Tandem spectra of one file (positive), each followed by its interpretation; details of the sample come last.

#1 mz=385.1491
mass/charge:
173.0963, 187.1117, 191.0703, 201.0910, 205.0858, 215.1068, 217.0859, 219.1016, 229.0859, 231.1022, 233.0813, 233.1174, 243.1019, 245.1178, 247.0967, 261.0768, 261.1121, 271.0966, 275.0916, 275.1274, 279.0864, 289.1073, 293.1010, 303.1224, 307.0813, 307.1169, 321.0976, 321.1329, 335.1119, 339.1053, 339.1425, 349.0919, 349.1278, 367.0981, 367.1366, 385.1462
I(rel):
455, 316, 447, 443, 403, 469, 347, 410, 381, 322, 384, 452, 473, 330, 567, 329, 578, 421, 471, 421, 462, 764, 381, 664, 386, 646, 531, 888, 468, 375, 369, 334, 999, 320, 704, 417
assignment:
C12H13O+, C13H15O+, C11H11O3+, C13H13O2+, C12H13O3+, C14H15O2+, C13H13O3+, C13H15O3+, -, C14H15O3+, C13H13O4+, C14H17O3+, C15H15O3+, C15H17O3+, C14H15O4+, -, C15H17O4+, C16H15O4+, C15H15O5+, C16H19O4+, C14H15O6+, C16H17O5+ loss of C2H8O4, -, C17H19O5+ loss of CH6O4, C15H15O7+ loss of C3H10O2, C16H19O6+ loss of C2H6O3, C16H17O7+ loss of C2H8O2, C17H21O6+ loss of CH2O2 + H2O, C17H19O7+ loss of CH6O2, -, -, -, C18H21O7+ loss of 2 H2O, -, -, precursor
Which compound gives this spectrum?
Likely formula C18H24O9 ([M+H]+, ion C18H25O9+). Confidence 0.97. Elutes at 12.1 min.

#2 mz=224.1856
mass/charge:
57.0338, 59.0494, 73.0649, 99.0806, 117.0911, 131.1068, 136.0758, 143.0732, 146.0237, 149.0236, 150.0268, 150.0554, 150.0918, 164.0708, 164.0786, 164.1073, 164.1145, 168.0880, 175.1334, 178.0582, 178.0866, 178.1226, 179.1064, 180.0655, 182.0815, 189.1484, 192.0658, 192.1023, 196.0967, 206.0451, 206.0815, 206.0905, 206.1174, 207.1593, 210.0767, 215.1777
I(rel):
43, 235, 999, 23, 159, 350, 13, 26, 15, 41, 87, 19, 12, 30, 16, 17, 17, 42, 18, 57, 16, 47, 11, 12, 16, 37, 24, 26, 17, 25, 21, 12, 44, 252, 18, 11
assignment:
C3H5O+, C3H7O+, C4H9O+, -, C6H13O2+, C7H15O2+ loss of C3H11NO2, -, -, -, -, -, -, -, -, -, -, -, -, -, -, -, -, -, -, -, -, -, -, -, -, -, -, -, C10H23O4+ loss of NH3, -, -
Annotation?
Likely formula C10H22O4 ([M+NH4]+, ion C10H26NO4+). Confidence 0.99. Elutes at 12.0 min.

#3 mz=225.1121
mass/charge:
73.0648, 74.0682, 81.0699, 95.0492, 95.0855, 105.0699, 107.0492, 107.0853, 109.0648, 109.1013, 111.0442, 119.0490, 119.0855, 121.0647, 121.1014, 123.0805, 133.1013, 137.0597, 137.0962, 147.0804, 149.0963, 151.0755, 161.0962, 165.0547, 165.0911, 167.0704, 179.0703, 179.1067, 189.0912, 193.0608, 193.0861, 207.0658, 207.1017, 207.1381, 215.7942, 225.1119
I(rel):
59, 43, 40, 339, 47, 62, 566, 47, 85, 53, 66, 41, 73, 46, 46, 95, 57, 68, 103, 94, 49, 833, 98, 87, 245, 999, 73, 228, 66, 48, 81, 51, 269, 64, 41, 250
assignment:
C4H9O+, -, -, C6H7O+, C7H11+, C8H9+, C7H7O+, C8H11+, C7H9O+, C8H13+, C6H7O2+, C8H7O+, C9H11+, C8H9O+, C9H13+, C8H11O+, C10H13+ loss of C2H4O4, C8H9O2+ loss of C4H8O2, C9H13O+ loss of C3H4O3, C10H11O+ loss of C2H6O3, C10H13O+ loss of C2H4O3, C9H11O2+ loss of C3H6O2, C11H13O+ loss of CH2O2 + H2O, C9H9O3+ loss of C3H8O, C10H13O2+ loss of C2H4O2, C9H11O3+ loss of C3H6O, C10H11O3+ loss of C2H6O, C11H15O2+ loss of CH2O2, C12H13O2+ loss of 2 H2O, -, C11H13O3+ loss of CH4O, -, C12H15O3+ loss of H2O, -, -, precursor
What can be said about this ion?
Ion formula C12H17O4+; adduct and structure open. Confidence 1.00. Elutes at 12.1 min.

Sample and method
Listed for the study as a whole: Synechococcus, environmental samples
Mass spectrometer: Q Exactive HF
Preparation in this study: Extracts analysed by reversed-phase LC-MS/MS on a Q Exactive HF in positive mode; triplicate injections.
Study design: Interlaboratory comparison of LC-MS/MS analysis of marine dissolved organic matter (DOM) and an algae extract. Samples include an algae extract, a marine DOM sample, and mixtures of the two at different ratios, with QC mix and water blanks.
Sample metadata: material: marine dissolved organic matter; method: positive mode LC-MS/MS, Q Exactive HF
Title: DOM Interlab-LCMS 2021 - Lab24
